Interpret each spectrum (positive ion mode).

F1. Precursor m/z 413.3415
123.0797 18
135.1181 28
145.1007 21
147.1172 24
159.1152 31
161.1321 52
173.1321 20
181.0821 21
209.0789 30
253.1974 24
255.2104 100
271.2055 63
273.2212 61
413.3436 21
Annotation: Composition C28H45O2+; not identified further. (p = 0.98). It comes off at 8.5 min.
Annotated peaks: 123.0797: C8H11O+ | 145.1007: C11H13+ | 147.1172: C11H15+ | 161.1321: C12H17+ | 173.1321: C13H17+ | 255.2104: C19H27+ (loss of C9H18O2) | 271.2055: C19H27O+ (loss of C9H18O) | 273.2212: C19H29O+ (loss of C9H16O) | 413.3436: C28H45O2+ precursor
Possible structures for C28H44O2 [M+H]+ (probability): CC1CCC2(CC1)OC1CC3C4CC=C5CC(O)CCC5(C)C4CCC3(C)C1C2C (0.06) | CC(=CC(=O)C(C)C1CCC2C3CC=C4CC(O)CCC4(C)C3CCC12C)C(C)C (0.06) | C=CC(C(=O)CCC(C)C)C1CCC2C3CC=C4CC(C)(O)CCC4C3CCC12C (0.04) | something else (0.84)

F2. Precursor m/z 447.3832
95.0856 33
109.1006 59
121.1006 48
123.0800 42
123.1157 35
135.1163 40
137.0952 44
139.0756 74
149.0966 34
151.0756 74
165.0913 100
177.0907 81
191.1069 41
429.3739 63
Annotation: Composition C29H51O3+; not identified further. (p = 1.00). It comes off at 8.9 min.
Annotated peaks: 95.0856: C7H11+ | 109.1006: C8H13+ | 121.1006: C9H13+ | 123.0800: C8H11O+ | 123.1157: C9H15+ | 135.1163: C10H15+ | 137.0952: C9H13O+ | 139.0756: C8H11O2+ | 149.0966: C10H13O+ | 151.0756: C9H11O2+ | 165.0913: C10H13O2+ | 191.1069: C12H15O2+ | 429.3739: C29H49O2+ (loss of H2O)

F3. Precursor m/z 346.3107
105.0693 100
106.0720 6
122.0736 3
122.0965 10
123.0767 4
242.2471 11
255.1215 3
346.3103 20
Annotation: Likely formula C23H39NO ([M+H]+, ion C23H40NO+). Likely class: Fatty Acyls. (p = 0.98). It comes off at 8.3 min.
Annotated peaks: 105.0693: C8H9+ | 122.0965: C8H12N+ | 242.2471: C15H32NO+ (loss of C8H8) | 346.3103: C23H40NO+ precursor
Possible structures for C23H39NO [M+H]+ (probability): N-(2-phenylethyl)pentadecanamide, CCCCCCCCCCCCCCC(=O)NCCc1ccccc1 (0.05) | something else (0.95)

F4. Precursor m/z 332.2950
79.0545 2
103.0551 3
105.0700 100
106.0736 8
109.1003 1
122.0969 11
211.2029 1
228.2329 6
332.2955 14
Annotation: Likely formula C22H37NO ([M+H]+, ion C22H38NO+). (p = 1.00). It comes off at 8.1 min.
Annotated peaks: 105.0700: C8H9+ | 122.0969: C8H12N+ | 228.2329: C14H30NO+ (loss of C8H8) | 332.2955: C22H38NO+ precursor

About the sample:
Organism: Ceratotherium simum simum
Mass spectrometer: maXis
Preparation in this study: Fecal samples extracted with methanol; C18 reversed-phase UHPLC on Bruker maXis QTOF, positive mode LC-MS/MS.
Run details: material: feces; extract: methanol; method: C18 UHPLC, Bruker maXis QTOF, positive mode
Project: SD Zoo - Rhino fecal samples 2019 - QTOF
Tags: rhino, transition, fecal metabolome
Accession: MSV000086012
